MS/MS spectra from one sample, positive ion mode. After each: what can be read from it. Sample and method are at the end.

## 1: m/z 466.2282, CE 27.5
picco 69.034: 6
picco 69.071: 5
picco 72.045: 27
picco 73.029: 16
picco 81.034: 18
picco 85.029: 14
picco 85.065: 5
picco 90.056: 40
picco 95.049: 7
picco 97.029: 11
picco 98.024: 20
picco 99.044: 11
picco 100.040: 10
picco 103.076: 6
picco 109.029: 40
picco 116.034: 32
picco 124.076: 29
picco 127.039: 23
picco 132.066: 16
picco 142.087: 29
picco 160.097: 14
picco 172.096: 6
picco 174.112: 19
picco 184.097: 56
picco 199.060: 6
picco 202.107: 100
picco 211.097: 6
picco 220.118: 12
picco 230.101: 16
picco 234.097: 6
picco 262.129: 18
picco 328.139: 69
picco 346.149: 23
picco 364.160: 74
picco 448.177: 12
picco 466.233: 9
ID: Likely formula C20H35NO11 ([M+H]+, ion C20H36NO11+).
Peak assignments: 69.034 = C4H5O+; 69.071 = C5H9+; 72.045 = C3H6NO+; 73.029 = C3H5O2+; 81.034 = C5H5O+; 85.029 = C4H5O2+; 85.065 = C5H9O+; 90.056 = C3H8NO2+; 95.049 = C6H7O+; 97.029 = C5H5O2+; 98.024 = C4H4NO2+; 99.044 = C5H7O2+; 100.040 = C4H6NO2+; 103.076 = C5H11O2+; 109.029 = C6H5O2+; 116.034 = C4H6NO3+; 124.076 = C7H10NO+; 127.039 = C6H7O3+; 132.066 = C5H10NO3+; 142.087 = C7H12NO2+; 160.097 = C7H14NO3+; 172.096 = C8H14NO3+; 174.112 = C8H16NO3+; 184.097 = C9H14NO3+; 199.060 = C9H11O5+; 202.107 = C9H16NO4+; 211.097 = C11H15O4+; 220.118 = C9H18NO5+; 234.097 = C9H16NO6+; 262.129 = C11H20NO6+; 346.149 = C15H24NO8+; 364.160 = C15H26NO9+; 466.233 = precursor

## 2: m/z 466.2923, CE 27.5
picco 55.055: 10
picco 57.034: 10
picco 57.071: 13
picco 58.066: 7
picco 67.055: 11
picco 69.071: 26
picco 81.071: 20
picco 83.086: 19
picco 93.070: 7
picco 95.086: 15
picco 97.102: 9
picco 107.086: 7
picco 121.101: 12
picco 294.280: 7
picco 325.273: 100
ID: lysophosphatidylethanolamine; LPE 17:1; C22H44NO7P; [M+H]+.
Peak assignments: 55.055 = C4H7+; 57.034 = C3H5O+; 57.071 = C4H9+; 58.066 = C3H8N+; 67.055 = C5H7+; 69.071 = C5H9+; 81.071 = C6H9+; 83.086 = C6H11+; 93.070 = C7H9+; 95.086 = C7H11+; 97.102 = C7H13+; 107.086 = C8H11+; 121.101 = C9H13+; 294.280 = C19H36NO+; 325.273 = C20H37O3+

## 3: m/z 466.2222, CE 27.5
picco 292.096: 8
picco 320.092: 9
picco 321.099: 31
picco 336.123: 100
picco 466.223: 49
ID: The ion is C27H32NO6+.
Peak assignments: 292.096 = C18H14NO3+; 320.092 = C19H14NO4+; 321.099 = C19H15NO4+•; 336.123 = C20H18NO4+; 466.223 = precursor

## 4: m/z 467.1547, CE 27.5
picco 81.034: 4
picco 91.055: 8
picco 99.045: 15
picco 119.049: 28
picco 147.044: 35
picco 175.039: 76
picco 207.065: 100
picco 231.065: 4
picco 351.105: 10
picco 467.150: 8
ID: The ion is C22H27O11+.
Peak assignments: 81.034 = C5H5O+; 91.055 = C7H7+; 99.045 = C5H7O2+; 119.049 = C8H7O+; 147.044 = C9H7O2+; 175.039 = C10H7O3+; 207.065 = C11H11O4+; 231.065 = C13H11O4+; 467.150 = precursor

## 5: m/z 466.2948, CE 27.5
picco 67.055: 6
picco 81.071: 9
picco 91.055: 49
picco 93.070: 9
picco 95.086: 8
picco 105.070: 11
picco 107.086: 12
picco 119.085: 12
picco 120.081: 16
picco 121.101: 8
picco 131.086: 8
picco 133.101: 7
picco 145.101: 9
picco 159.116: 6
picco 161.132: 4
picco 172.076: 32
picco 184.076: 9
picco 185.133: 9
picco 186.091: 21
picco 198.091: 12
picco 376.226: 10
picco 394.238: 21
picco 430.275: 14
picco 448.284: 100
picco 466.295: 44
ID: The ion is C29H40NO4+.
Peak assignments: 67.055 = C5H7+; 81.071 = C6H9+; 91.055 = C7H7+; 93.070 = C7H9+; 95.086 = C7H11+; 105.070 = C8H9+; 107.086 = C8H11+; 119.085 = C9H11+; 120.081 = C8H10N+; 121.101 = C9H13+; 131.086 = C10H11+; 133.101 = C10H13+; 145.101 = C11H13+; 159.116 = C12H15+; 161.132 = C12H17+; 172.076 = C11H10NO+; 184.076 = C12H10NO+; 185.133 = C14H17+; 186.091 = C12H12NO+; 198.091 = C13H12NO+; 376.226 = C25H30NO2+; 394.238 = C25H32NO3+; 430.275 = C29H36NO2+; 448.284 = C29H38NO3+; 466.295 = precursor

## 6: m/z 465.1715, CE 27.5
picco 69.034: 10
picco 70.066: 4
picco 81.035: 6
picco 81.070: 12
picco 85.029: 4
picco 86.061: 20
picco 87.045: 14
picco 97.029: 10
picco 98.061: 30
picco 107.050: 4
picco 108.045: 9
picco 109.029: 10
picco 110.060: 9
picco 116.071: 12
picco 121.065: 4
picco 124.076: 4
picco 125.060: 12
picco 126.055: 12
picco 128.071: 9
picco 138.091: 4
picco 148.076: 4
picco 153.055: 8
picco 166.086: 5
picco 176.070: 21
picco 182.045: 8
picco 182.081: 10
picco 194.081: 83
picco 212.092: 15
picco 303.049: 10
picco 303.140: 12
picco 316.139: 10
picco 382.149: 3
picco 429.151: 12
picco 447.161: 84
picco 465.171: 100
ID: C18H29N2O12+ fits the precursor and fragments; [M+H]+ of C18H28N2O12. Structure not assigned.
Peak assignments: 69.034 = C4H5O+; 70.066 = C4H8N+; 81.070 = C6H9+; 85.029 = C4H5O2+; 86.061 = C4H8NO+; 87.045 = C4H7O2+; 97.029 = C5H5O2+; 98.061 = C5H8NO+; 107.050 = C7H7O+; 108.045 = C6H6NO+; 109.029 = C6H5O2+; 110.060 = C6H8NO+; 116.071 = C5H10NO2+; 121.065 = C8H9O+; 124.076 = C7H10NO+; 125.060 = C7H9O2+; 126.055 = C6H8NO2+; 128.071 = C6H10NO2+; 138.091 = C8H12NO+; 148.076 = C9H10NO+; 153.055 = C8H9O3+; 166.086 = C9H12NO2+; 176.070 = C10H10NO2+; 182.045 = C8H8NO4+; 182.081 = C9H12NO3+; 194.081 = C10H12NO3+; 212.092 = C10H14NO4+; 303.049 = C15H11O7+; 303.140 = C9H23N2O9+; 316.139 = C14H22NO7+; 429.151 = C18H25N2O10+; 447.161 = C18H27N2O11+; 465.171 = precursor

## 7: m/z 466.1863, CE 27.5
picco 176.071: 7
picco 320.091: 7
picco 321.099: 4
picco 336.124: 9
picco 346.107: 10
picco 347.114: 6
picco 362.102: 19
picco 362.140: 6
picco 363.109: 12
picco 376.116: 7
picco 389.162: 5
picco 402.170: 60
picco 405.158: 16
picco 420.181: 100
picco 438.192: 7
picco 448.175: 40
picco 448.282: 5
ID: Likely formula C26H27NO7 ([M+H]+, ion C26H28NO7+).
Peak assignments: 176.071 = C10H10NO2+; 320.091 = C19H14NO4+; 336.124 = C20H18NO4+; 346.107 = C21H16NO4+; 347.114 = C18H19O7+; 362.102 = C21H16NO5+; 362.140 = C22H20NO4+; 363.109 = C21H17NO5+•; 402.170 = C25H24NO4+; 405.158 = C24H23NO5+•; 420.181 = C25H26NO5+; 438.192 = C25H28NO6+; 448.175 = C26H26NO6+

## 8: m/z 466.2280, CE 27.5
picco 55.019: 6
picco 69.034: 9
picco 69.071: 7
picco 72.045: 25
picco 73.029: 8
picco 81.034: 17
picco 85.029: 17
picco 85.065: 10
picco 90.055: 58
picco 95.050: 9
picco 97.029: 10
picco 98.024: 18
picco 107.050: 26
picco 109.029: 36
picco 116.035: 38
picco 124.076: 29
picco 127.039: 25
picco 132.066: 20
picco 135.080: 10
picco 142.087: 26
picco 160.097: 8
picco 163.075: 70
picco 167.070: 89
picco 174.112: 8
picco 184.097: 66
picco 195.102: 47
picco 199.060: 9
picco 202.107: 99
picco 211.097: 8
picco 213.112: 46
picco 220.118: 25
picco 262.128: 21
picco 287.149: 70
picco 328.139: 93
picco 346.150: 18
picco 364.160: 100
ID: The ion is C20H36NO11+.
Peak assignments: 55.019 = C3H3O+; 69.034 = C4H5O+; 69.071 = C5H9+; 72.045 = C3H6NO+; 73.029 = C3H5O2+; 81.034 = C5H5O+; 85.029 = C4H5O2+; 85.065 = C5H9O+; 90.055 = C3H8NO2+; 95.050 = C6H7O+; 97.029 = C5H5O2+; 98.024 = C4H4NO2+; 107.050 = C7H7O+; 109.029 = C6H5O2+; 116.035 = C4H6NO3+; 124.076 = C7H10NO+; 127.039 = C6H7O3+; 132.066 = C5H10NO3+; 135.080 = C9H11O+; 142.087 = C7H12NO2+; 160.097 = C7H14NO3+; 163.075 = C10H11O2+; 167.070 = C9H11O3+; 174.112 = C8H16NO3+; 184.097 = C9H14NO3+; 195.102 = C11H15O3+; 199.060 = C9H11O5+; 202.107 = C9H16NO4+; 211.097 = C11H15O4+; 213.112 = C11H17O4+; 220.118 = C9H18NO5+; 262.128 = C11H20NO6+; 287.149 = C14H23O6+; 346.150 = C15H24NO8+; 364.160 = C15H26NO9+

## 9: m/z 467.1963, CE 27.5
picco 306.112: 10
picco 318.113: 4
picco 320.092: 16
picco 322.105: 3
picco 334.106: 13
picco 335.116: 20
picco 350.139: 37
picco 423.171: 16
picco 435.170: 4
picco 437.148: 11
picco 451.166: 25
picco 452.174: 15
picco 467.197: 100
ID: The ion is C29H27N2O4+.
Chance of each structure for C29H27N2O4 [M]+: COc1cc2c(cc1OC)-c1c(Cc3ccccc3C#N)c3ccc(OC)c(OC)c3c[n+]1CC2, p=0.10; COc1cc2c(cc1OC)-c1c(Cc3ccc(C#N)cc3)c3ccc(OC)c(OC)c3c[n+]1CC2, p=0.07; COc1cc2c(cc1OC)-c1c(Cc3cccc(C#N)c3)c3ccc(OC)c(OC)c3c[n+]1CC2, p=0.04; something else, p=0.79
Peak assignments: 306.112 = C19H16NO3+; 318.113 = C20H16NO3+; 320.092 = C19H14NO4+; 334.106 = C20H16NO4+; 335.116 = C20H17NO4+•; 350.139 = C21H20NO4+; 423.171 = C27H23N2O3+; 435.170 = C28H23N2O3+; 437.148 = C27H21N2O4+; 451.166 = C28H23N2O4+; 452.174 = C28H24N2O4+•; 467.197 = precursor

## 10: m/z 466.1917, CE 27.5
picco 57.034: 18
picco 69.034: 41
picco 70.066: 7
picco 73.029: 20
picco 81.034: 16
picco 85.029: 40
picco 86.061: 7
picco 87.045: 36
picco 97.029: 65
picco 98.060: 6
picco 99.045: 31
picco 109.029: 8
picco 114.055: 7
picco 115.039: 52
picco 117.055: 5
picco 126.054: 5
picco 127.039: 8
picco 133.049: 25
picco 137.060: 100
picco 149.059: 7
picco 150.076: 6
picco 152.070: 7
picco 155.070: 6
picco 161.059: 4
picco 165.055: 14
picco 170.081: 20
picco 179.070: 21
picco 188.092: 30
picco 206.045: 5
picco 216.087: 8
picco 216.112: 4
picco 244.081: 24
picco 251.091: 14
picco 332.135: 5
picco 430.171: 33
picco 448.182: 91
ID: The ion is C19H32NO12+.
Peak assignments: 57.034 = C3H5O+; 69.034 = C4H5O+; 73.029 = C3H5O2+; 81.034 = C5H5O+; 85.029 = C4H5O2+; 87.045 = C4H7O2+; 97.029 = C5H5O2+; 99.045 = C5H7O2+; 109.029 = C6H5O2+; 115.039 = C5H7O3+; 117.055 = C5H9O3+; 127.039 = C6H7O3+; 133.049 = C5H9O4+; 137.060 = C8H9O2+; 149.059 = C9H9O2+; 150.076 = C5H12NO4+; 152.070 = C8H10NO2+; 155.070 = C8H11O3+; 161.059 = C10H9O2+; 165.055 = C9H9O3+; 170.081 = C8H12NO3+; 179.070 = C10H11O3+; 188.092 = C8H14NO4+; 206.045 = C10H8NO4+; 216.087 = C9H14NO5+; 251.091 = C13H15O5+; 332.135 = C14H22NO8+; 430.171 = C19H28NO10+; 448.182 = C19H30NO11+

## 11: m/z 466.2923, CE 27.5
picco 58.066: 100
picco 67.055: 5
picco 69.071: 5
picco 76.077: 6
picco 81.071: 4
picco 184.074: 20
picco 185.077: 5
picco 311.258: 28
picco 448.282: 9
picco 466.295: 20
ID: Likely formula C22H44NO7P ([M+H]+, ion C22H45NO7P+). Likely class: Glycerophospholipids.
Chance of each structure for C22H44NO7P [M+H]+: CCCCCCC=CCCCCCCCC(=O)OCC(O)COP(=O)(O)OCCNC (in silico), p=0.21; something else, p=0.79
Peak assignments: 58.066 = C3H8N+; 67.055 = C5H7+; 69.071 = C5H9+; 76.077 = C3H10NO+; 81.071 = C6H9+; 184.074 = C5H15NO4P+; 311.258 = C19H35O3+; 448.282 = C22H43NO6P+; 466.295 = precursor

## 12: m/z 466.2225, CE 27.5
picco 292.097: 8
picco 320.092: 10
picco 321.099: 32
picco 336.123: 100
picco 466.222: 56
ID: The ion is C27H32NO6+.
Peak assignments: 292.097 = C18H14NO3+; 320.092 = C19H14NO4+; 321.099 = C19H15NO4+•; 336.123 = C20H18NO4+; 466.222 = precursor

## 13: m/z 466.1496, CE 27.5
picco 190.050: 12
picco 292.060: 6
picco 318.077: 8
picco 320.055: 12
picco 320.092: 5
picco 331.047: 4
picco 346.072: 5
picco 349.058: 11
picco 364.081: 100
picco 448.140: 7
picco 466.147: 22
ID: Best ion formula, uncertain: C25H24NO8+.
Peak assignments: 190.050 = C10H8NO3+; 292.060 = C17H10NO4+; 318.077 = C19H12NO4+; 320.055 = C18H10NO5+; 320.092 = C19H14NO4+; 346.072 = C20H12NO5+; 349.058 = C19H11NO6+•; 364.081 = C20H14NO6+; 448.140 = C25H22NO7+; 466.147 = precursor

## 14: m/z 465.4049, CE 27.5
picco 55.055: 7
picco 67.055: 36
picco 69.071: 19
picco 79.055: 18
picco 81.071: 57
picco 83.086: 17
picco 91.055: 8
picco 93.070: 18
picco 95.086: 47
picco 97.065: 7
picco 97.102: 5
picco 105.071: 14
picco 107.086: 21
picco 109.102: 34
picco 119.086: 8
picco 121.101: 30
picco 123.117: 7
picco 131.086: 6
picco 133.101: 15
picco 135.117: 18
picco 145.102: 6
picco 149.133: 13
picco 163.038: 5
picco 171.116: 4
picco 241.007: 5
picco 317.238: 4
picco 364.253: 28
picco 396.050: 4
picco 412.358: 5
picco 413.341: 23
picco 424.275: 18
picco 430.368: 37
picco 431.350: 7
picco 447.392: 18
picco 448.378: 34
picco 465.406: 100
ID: The ion is C28H53N2O3+.
Peak assignments: 55.055 = C4H7+; 67.055 = C5H7+; 69.071 = C5H9+; 79.055 = C6H7+; 81.071 = C6H9+; 83.086 = C6H11+; 91.055 = C7H7+; 93.070 = C7H9+; 95.086 = C7H11+; 97.065 = C6H9O+; 97.102 = C7H13+; 105.071 = C8H9+; 107.086 = C8H11+; 109.102 = C8H13+; 119.086 = C9H11+; 121.101 = C9H13+; 123.117 = C9H15+; 131.086 = C10H11+; 133.101 = C10H13+; 135.117 = C10H15+; 145.102 = C11H13+; 149.133 = C11H17+; 412.358 = C28H46NO+; 430.368 = C28H48NO2+; 448.378 = C28H50NO3+; 465.406 = precursor

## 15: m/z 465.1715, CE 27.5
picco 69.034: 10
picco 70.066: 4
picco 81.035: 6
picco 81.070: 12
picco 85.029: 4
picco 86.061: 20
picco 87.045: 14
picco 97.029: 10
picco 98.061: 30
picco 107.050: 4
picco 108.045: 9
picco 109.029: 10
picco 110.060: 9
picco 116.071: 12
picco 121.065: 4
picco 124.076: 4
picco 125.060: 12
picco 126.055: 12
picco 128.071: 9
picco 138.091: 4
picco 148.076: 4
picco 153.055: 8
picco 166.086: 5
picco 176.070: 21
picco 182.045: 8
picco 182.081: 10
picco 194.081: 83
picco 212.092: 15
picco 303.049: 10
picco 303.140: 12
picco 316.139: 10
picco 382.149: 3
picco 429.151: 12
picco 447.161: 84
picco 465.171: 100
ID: Level 4: C18H28N2O12 | [M+H]+.
Peak assignments: 69.034 = C4H5O+; 70.066 = C4H8N+; 81.070 = C6H9+; 85.029 = C4H5O2+; 86.061 = C4H8NO+; 87.045 = C4H7O2+; 97.029 = C5H5O2+; 98.061 = C5H8NO+; 107.050 = C7H7O+; 108.045 = C6H6NO+; 109.029 = C6H5O2+; 110.060 = C6H8NO+; 116.071 = C5H10NO2+; 121.065 = C8H9O+; 124.076 = C7H10NO+; 125.060 = C7H9O2+; 126.055 = C6H8NO2+; 128.071 = C6H10NO2+; 138.091 = C8H12NO+; 148.076 = C9H10NO+; 153.055 = C8H9O3+; 166.086 = C9H12NO2+; 176.070 = C10H10NO2+; 182.045 = C8H8NO4+; 182.081 = C9H12NO3+; 194.081 = C10H12NO3+; 212.092 = C10H14NO4+; 303.049 = C15H11O7+; 303.140 = C9H23N2O9+; 316.139 = C14H22NO7+; 429.151 = C18H25N2O10+; 447.161 = C18H27N2O11+; 465.171 = precursor

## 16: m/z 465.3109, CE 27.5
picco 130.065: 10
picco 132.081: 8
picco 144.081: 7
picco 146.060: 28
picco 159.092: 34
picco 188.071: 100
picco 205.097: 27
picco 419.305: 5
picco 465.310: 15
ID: Likely formula C29H40N2O3 ([M+H]+, ion C29H41N2O3+).
Peak assignments: 130.065 = C9H8N+; 132.081 = C9H10N+; 144.081 = C10H10N+; 146.060 = C9H8NO+; 159.092 = C10H11N2+; 188.071 = C11H10NO2+; 205.097 = C11H13N2O2+; 419.305 = C28H39N2O+; 465.310 = precursor

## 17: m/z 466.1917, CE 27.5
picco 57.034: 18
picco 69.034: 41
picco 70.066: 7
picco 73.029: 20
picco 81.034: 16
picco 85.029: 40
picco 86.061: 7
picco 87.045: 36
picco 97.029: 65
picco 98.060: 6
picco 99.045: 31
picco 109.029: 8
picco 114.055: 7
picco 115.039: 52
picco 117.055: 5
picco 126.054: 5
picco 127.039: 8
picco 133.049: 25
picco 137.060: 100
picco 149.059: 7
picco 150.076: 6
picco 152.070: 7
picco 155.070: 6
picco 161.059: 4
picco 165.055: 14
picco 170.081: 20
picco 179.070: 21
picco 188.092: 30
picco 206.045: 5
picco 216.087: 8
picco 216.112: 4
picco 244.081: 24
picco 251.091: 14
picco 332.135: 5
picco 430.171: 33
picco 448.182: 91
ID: The ion is C19H32NO12+.
Peak assignments: 57.034 = C3H5O+; 69.034 = C4H5O+; 73.029 = C3H5O2+; 81.034 = C5H5O+; 85.029 = C4H5O2+; 87.045 = C4H7O2+; 97.029 = C5H5O2+; 99.045 = C5H7O2+; 109.029 = C6H5O2+; 115.039 = C5H7O3+; 117.055 = C5H9O3+; 127.039 = C6H7O3+; 133.049 = C5H9O4+; 137.060 = C8H9O2+; 149.059 = C9H9O2+; 150.076 = C5H12NO4+; 152.070 = C8H10NO2+; 155.070 = C8H11O3+; 161.059 = C10H9O2+; 165.055 = C9H9O3+; 170.081 = C8H12NO3+; 179.070 = C10H11O3+; 188.092 = C8H14NO4+; 206.045 = C10H8NO4+; 216.087 = C9H14NO5+; 251.091 = C13H15O5+; 332.135 = C14H22NO8+; 430.171 = C19H28NO10+; 448.182 = C19H30NO11+

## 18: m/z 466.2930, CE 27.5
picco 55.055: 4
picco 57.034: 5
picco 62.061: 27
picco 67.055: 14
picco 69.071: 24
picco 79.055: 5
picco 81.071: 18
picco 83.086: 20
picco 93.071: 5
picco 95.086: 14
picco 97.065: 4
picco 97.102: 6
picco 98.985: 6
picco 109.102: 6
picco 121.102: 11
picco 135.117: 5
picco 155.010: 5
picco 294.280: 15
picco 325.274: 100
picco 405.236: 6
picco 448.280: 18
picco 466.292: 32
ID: LPE 17:1, C22H44NO7P, [M+H]+; lysophosphatidylethanolamine by its class-specific fragments. The chain is known only by its carbons and double bonds.
Peak assignments: 57.034 = C3H5O+; 62.061 = C2H8NO+; 67.055 = C5H7+; 69.071 = C5H9+; 79.055 = C6H7+; 81.071 = C6H9+; 83.086 = C6H11+; 93.071 = C7H9+; 95.086 = C7H11+; 97.065 = C6H9O+; 97.102 = C7H13+; 98.985 = H4O4P+; 109.102 = C8H13+; 121.102 = C9H13+; 135.117 = C10H15+; 155.010 = C3H8O5P+; 294.280 = C19H36NO+; 325.274 = C20H37O3+; 466.292 = precursor

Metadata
Organism listed for the study: Coptis chinensis
MS platform: Q Exactive
Project: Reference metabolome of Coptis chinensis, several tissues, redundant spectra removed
